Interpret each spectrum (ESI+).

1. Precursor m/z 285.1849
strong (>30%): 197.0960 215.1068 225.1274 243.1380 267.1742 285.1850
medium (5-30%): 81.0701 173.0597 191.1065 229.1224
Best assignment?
Composition C19H25O2+; not identified further. May be an in-source fragment. (p = 0.99). Eluted at 4.7 min.
Assigned peaks: 285.1850 precursor; 267.1742 C19H23O+ (loss of H2O); 243.1380 C16H19O2+ (loss of C3H6); 229.1224 C15H17O2+ (loss of C4H8); 225.1274 C16H17O+ (loss of C3H8O); 215.1068 C14H15O2+ (loss of C5H10); 197.0960 C14H13O+ (loss of C5H12O); 191.1065 C12H15O2+ (loss of C7H10); 173.0597 C11H9O2+ (loss of C8H16); 81.0701 C6H9+

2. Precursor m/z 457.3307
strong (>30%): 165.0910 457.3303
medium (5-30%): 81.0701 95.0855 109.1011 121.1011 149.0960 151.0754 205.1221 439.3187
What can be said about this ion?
Composition C29H45O4+; not identified further. Likely class: Prenol lipids. (p = 1.00). Eluted at 4.8 min.
Assigned peaks: 457.3303 precursor; 205.1221 C13H17O2+; 165.0910 C10H13O2+; 151.0754 C9H11O2+; 149.0960 C10H13O+; 121.1011 C9H13+; 109.1011 C8H13+; 95.0855 C7H11+; 81.0701 C6H9+

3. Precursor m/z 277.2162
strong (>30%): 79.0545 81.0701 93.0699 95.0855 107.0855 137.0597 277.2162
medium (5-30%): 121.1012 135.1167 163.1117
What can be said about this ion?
Composition C18H29O2+; not identified further. (p = 1.00). Eluted at 4.8 min.
Assigned peaks: 277.2162 precursor; 163.1117 C11H15O+ (loss of C7H14O); 137.0597 C8H9O2+ (loss of C10H20); 135.1167 C10H15+ (loss of C8H14O2); 121.1012 C9H13+ (loss of C9H16O2); 107.0855 C8H11+ (loss of C10H18O2); 95.0855 C7H11+ (loss of C11H18O2); 93.0699 C7H9+ (loss of C11H20O2); 81.0701 C6H9+ (loss of C12H20O2); 79.0545 C6H7+ (loss of C12H22O2)

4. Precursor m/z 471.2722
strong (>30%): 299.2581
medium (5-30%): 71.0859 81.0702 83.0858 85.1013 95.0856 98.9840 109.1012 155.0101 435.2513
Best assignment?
[M+H]+ of LPG 15:0, C21H43O9P. (p = 0.91). Eluted at 4.8 min.
Assigned peaks: 435.2513 C21H40O7P+ (loss of 2 H2O); 299.2581 C18H35O3+ (loss of C3H9O6P); 155.0101 C3H8O5P+; 109.1012 C8H13+; 98.9840 H4O4P+; 95.0856 C7H11+; 85.1013 C6H13+; 83.0858 C6H11+; 81.0702 C6H9+; 71.0859 C5H11+

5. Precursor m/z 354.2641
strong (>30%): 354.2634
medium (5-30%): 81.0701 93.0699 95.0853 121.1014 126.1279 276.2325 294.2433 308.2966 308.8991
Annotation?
Composition C20H36NO4+; not identified further. (p = 0.98). Eluted at 4.8 min.
Ranked candidates for C20H35NO4 [M+H]+: 0.07 CC1C(O)CCC2CC(CCCCCCCC(O)CC(=O)O)C=CN21; 0.06 CC(=O)OC1CC2C(CCCCCCCC(=O)O)CCCC2NC1C (in silico); 0.87 something else
Assigned peaks: 354.2634 precursor; 294.2433 C18H32NO2+ (loss of C2H4O2); 276.2325 C18H30NO+ (loss of C2H6O3); 126.1279 C8H16N+; 121.1014 C9H13+; 95.0853 C7H11+; 93.0699 C7H9+; 81.0701 C6H9+

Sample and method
The study covers: Homo sapiens, Solanum lycopersicum
Mass spectrometer: Q Exactive
Preparation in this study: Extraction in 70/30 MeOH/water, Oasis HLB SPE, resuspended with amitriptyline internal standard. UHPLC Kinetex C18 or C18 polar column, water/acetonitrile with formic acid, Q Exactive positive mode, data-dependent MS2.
Group: mixture percent fecal 1_fecal 2_tomato_serum: 0_25_0_75
Material: mixture of extracts
Method: C18-RTshift chromatography, positive mode, Q Exactive
Extract: 70/30 methanol/water, SPE
Study: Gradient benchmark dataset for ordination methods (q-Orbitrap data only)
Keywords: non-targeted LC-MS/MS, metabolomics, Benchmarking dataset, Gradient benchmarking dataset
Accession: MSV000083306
